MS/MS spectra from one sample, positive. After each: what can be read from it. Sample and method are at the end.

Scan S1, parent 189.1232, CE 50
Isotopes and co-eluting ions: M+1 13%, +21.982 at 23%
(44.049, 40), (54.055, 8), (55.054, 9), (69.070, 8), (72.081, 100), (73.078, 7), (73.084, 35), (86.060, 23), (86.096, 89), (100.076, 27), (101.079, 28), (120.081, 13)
Peaks explained: 86.096 C5H12N+, 72.081 C4H10N+. Composition C8H17N2O3+; not identified further. Class: Carboxylic acids and derivatives. May be an in-source fragment. Retention time: 12.7 min.

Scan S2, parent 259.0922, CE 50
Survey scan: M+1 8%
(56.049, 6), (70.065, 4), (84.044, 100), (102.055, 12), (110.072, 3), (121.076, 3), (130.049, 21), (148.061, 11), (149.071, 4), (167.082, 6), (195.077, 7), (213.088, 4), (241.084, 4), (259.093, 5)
Fragment formulas: 195.077 C9H11N2O3+, 148.061 C5H10NO4+, 130.049 C5H8NO3+, 102.055 C4H8NO2+, 84.044 C4H6NO+, 56.049 C3H6N+. Composition C10H15N2O6+; not identified further. Class: Carboxylic acids and derivatives. Retention time: 12.7 min.

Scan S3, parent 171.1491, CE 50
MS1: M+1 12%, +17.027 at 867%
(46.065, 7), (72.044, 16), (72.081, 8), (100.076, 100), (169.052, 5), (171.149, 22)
Fragments: 100.076 C5H10NO+, 72.081 C4H10N+, 72.044 C3H6NO+. Composition C9H19N2O+; not identified further. Retention time: 12.7 min.

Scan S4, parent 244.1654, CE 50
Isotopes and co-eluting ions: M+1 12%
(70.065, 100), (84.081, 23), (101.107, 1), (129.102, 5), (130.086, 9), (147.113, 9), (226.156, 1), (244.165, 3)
Assigned ions: 84.081 C5H10N+, 70.065 C4H8N+. Composition C11H22N3O3+; not identified further. Class: Carboxylic acids and derivatives. Retention time: 12.7 min.

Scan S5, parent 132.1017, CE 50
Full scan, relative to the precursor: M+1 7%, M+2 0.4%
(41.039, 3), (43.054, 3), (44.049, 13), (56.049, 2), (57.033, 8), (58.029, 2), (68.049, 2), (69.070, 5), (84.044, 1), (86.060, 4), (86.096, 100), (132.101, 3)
Tentative: Leucine (C6H13NO2, [M+H]+), NC(CC(C)C)C(=O)O, or a close isomer. Alternative with the same formula: Norleucine (CCCCC(N)C(=O)O). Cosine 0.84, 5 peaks. Retention time: 12.7 min.

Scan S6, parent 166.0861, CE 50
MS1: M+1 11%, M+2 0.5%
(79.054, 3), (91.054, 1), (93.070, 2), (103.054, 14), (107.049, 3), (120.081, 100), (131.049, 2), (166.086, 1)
Neutral losses: CH2O2 (formic acid (or H2O + CO)) to 120.081. Marker ions: 120.081 phenylalanine immonium. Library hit: Phenylalanine; C9H11NO2; [M+H]+; NC(Cc1ccccc1)C(=O)O. Compound class: Organic acids and derivatives / Carboxylic acids and derivatives. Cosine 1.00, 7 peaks. Retention time: 12.7 min.

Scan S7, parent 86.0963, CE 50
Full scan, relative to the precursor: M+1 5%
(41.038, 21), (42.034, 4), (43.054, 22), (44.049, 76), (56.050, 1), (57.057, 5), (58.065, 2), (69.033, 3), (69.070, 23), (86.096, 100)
Peaks explained: 69.070 C5H9+, 44.049 C2H6N+, 43.054 C3H7+. Composition C5H12N+; not identified further. May be an in-source fragment. Retention time: 12.7 min.

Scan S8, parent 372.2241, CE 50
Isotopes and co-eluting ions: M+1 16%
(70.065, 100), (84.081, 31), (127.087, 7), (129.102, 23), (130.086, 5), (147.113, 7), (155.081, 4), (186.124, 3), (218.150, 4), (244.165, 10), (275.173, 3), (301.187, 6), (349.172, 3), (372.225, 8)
Peaks explained: 244.165 C11H22N3O3+, 147.113 C6H15N2O2+, 129.102 C6H13N2O+, 127.087 C6H11N2O+, 84.081 C5H10N+, 70.065 C4H8N+. Ion C16H30N5O5+, likely [M+H]+ of C16H29N5O5; structure open. Class: Polypeptides. Retention time: 12.7 min.
Chance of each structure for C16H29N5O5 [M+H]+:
- 0.23 CC(N)C(=O)NCC(=O)N1CCCC1C(=O)NC(CCCCN)C(=O)O (in silico)
- 0.77 other

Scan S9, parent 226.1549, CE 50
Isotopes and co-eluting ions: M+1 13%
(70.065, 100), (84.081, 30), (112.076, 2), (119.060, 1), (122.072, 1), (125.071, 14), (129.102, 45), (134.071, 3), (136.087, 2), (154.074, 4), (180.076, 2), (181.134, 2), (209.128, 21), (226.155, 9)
Fragments: 209.128 C11H17N2O2+, 129.102 C6H13N2O+, 125.071 C6H9N2O+, 84.081 C5H10N+, 70.065 C4H8N+. Composition C11H20N3O2+; not identified further. Class: Carboxylic acids and derivatives. Retention time: 12.7 min.

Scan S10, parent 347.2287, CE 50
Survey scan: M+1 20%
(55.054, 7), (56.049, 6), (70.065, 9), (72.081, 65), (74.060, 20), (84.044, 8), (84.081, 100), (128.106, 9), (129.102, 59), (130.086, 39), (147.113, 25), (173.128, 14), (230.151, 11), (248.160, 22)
Fragment formulas: 129.102 C6H13N2O+, 84.081 C5H10N+, 72.081 C4H10N+. Ion C15H31N4O5+, likely [M+H]+ of C15H30N4O5; structure open. Class: Polypeptides. Retention time: 12.7 min.
Chance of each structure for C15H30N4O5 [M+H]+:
- 0.49 threonylvalyllysine, CC(C)C(NC(=O)C(N)C(C)O)C(=O)NC(CCCCN)C(=O)O
- 0.51 other

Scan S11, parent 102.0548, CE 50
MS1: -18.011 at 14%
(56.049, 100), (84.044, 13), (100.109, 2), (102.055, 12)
Assigned ions: 84.044 C4H6NO+, 56.049 C3H6N+. Composition C4H8NO2+; not identified further. May be an in-source fragment. Retention time: 12.7 min.

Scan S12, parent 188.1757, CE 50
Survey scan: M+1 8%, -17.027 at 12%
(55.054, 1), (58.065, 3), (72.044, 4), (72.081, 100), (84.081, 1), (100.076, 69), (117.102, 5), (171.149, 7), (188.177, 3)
Neutral losses: H3N (ammonia) to 171.149. Tentative: N1-Acetylspermidine (C9H21N3O, [M+H]+), C(CCCN)NCCCNC(C)=O, or a close isomer. Belongs to Carboximidic acids and derivatives. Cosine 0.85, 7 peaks. Retention time: 12.7 min.

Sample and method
Source: Escherichia coli
Mass spectrometer: Thermo Orbitrap Exploris 240
Dose: 4x MIC
Strain: clinical isolate
Material: culture supernatant
Time: 2 h
Data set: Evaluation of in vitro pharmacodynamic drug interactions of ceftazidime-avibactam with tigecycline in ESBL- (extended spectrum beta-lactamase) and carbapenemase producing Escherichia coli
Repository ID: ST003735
